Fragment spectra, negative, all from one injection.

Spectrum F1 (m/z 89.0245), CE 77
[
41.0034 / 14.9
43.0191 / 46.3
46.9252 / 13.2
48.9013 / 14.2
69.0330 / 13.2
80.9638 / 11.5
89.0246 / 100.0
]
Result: Ion formula C3H5O3-; adduct and structure open. (p = 1.00). RT = 5.3 min.
Peak formulas, by exact mass: 41.0034 C2HO- (loss of CH4O2) | 43.0191 C2H3O- (loss of CH2O2) | 89.0246 C3H5O3- (precursor)

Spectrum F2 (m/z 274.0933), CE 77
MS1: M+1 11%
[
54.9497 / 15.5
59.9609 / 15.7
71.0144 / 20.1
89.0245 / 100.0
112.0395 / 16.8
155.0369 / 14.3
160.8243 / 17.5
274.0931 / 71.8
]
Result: Ion formula C11H16NO7-; adduct and structure open. (p = 0.93). RT = 5.3 min.
Peak formulas, by exact mass: 71.0144 C3H3O2- | 89.0245 C3H5O3- | 112.0395 C5H6NO2- | 274.0931 C11H16NO7- (precursor)
Chance of each structure for C11H17NO7 [M-H]-: CC(O)=NC1C2OCC(O2)C(O)C1OC(C)C(=O)O, p=0.29 | CC(=O)NC1C2COC(O2)C(O)C1OC(C)C(=O)O, p=0.12 | C#CCNC(=O)COC1OC(CO)C(O)C(O)C1O, p=0.11 | C=CC(=O)OCCOCCNC(=O)COCC(=O)O, p=0.06 | something else, p=0.42

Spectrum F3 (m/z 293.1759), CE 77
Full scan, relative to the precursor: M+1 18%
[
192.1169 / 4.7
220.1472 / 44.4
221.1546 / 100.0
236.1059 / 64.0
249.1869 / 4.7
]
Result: The ion is best explained as C17H25O4-. RT = 5.4 min.
Peak formulas, by exact mass: 220.1472 C14H20O2-• | 221.1546 C14H21O2- (loss of C3H4O2) | 236.1059 C13H16O4-• | 249.1869 C16H25O2- (loss of CO2)

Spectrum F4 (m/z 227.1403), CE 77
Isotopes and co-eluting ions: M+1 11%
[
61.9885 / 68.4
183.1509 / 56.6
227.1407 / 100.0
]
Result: Ion formula C11H19N2O3-; adduct and structure open. (p = 0.93). RT = 5.4 min.
Peak formulas, by exact mass: 183.1509 C10H19N2O- (loss of CO2) | 227.1407 C11H19N2O3- (precursor)

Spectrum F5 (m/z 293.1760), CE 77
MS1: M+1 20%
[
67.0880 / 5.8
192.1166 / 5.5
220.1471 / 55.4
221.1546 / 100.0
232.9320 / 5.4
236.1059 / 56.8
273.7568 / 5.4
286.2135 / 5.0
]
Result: Formula only (level 4): ion C17H25O4-; adduct uncertain. RT = 5.4 min.
Peak formulas, by exact mass: 220.1471 C14H20O2-• | 221.1546 C14H21O2- (loss of C3H4O2) | 236.1059 C13H16O4-•

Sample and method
Source: Escherichia coli
Acquired on: Thermo Orbitrap Exploris 240
Time: 4 h
Strain: clinical isolate
Dose: 4x MIC
Material: bacterial cell pellet
Dataset: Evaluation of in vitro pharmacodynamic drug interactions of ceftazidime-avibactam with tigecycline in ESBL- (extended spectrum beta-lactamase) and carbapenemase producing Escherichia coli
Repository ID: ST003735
